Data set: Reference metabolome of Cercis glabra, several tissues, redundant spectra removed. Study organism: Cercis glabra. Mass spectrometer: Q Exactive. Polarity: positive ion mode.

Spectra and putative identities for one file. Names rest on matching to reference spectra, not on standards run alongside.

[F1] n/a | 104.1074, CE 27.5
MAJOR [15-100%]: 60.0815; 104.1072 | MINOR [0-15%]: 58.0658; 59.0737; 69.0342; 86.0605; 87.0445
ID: Choline, C[N+](C)(C)CCO; C5H14NO, [M]+. No standard was run. Class: Organonitrogen compounds.
Chance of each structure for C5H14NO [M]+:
  92% Choline, C[N+](C)(C)CCO
  8% none of these

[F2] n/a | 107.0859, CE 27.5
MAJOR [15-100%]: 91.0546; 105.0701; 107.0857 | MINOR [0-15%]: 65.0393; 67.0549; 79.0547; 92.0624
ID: Peaks explained: 91.0546 C7H7+, 79.0547 C6H7+, 65.0393 C5H5+. The ion is C8H11+.
Chance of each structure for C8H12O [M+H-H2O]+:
  7% 2,5-dimethylcyclohexa-2,4-dien-1-ol, CC1=CC=C(C)C(O)C1
  6% 1,5-dimethylcyclohexa-2,4-dien-1-ol, CC1=CC=CC(C)(O)C1
  5% 1,4-dimethylcyclohexa-2,4-dien-1-ol, CC1=CCC(C)(O)C=C1
  82% none of these

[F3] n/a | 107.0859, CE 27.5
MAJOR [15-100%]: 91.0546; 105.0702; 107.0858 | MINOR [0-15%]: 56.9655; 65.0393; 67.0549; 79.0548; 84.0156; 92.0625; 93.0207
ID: Assigned ions: 91.0546 C7H7+, 79.0548 C6H7+, 65.0393 C5H5+. The ion is C8H11+.
Chance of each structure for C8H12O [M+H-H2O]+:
  7% 2,5-dimethylcyclohexa-2,4-dien-1-ol, CC1=CC=C(C)C(O)C1
  6% 1,5-dimethylcyclohexa-2,4-dien-1-ol, CC1=CC=CC(C)(O)C1
  5% 1,4-dimethylcyclohexa-2,4-dien-1-ol, CC1=CCC(C)(O)C=C1
  82% none of these

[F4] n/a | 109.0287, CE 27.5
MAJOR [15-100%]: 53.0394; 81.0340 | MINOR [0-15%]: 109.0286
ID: The ion is C6H5O2+.

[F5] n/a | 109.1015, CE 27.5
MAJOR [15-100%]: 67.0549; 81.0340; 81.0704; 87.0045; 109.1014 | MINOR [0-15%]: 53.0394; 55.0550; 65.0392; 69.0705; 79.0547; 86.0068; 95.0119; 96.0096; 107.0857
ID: Fragments: 81.0704 C6H9+, 79.0547 C6H7+, 69.0705 C5H9+, 67.0549 C5H7+, 55.0550 C4H7+, 53.0394 C4H5+. The ion is C8H13+.

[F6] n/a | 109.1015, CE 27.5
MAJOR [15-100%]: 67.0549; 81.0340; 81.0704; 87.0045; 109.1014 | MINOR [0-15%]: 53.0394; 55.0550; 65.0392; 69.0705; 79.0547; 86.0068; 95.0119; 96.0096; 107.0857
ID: The ion is C8H13+.

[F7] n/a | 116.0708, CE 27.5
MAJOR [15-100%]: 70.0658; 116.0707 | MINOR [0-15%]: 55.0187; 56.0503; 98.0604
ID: The ion is C5H10NO2+.
Chance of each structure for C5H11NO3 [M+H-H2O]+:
  30% NC(CCCO)C(=O)O
  70% none of these

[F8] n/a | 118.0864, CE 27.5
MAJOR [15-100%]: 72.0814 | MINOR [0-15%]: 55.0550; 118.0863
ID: Fragments: 72.0814 C4H10N+, 55.0550 C4H7+. The ion is C5H12NO2+. Class: Carboxylic acids and derivatives.

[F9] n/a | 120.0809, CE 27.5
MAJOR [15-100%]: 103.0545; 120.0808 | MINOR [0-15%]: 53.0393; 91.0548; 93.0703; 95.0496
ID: Fragments: 103.0545 C8H7+, 93.0703 C7H9+, 91.0548 C7H7+, 53.0393 C4H5+. C8H11NO, seen as [M+H-H2O]+. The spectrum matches Phenylethanolamine, NCC(O)c1ccccc1 (MSI level 2). Regioisomers cannot be ruled out by MS2.

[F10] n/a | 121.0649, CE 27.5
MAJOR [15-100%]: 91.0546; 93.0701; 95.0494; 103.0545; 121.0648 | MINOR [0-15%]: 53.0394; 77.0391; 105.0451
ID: The ion is C8H9O+.

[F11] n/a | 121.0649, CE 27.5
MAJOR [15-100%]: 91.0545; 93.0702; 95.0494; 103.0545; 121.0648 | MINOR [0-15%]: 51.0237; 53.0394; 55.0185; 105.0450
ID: The ion is C8H9O+.

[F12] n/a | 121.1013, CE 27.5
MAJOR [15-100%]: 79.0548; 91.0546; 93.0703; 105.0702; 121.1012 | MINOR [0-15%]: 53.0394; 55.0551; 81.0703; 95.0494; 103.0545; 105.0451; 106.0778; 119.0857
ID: Fragment formulas: 105.0702 C8H9+, 93.0703 C7H9+. The ion is C9H13+.
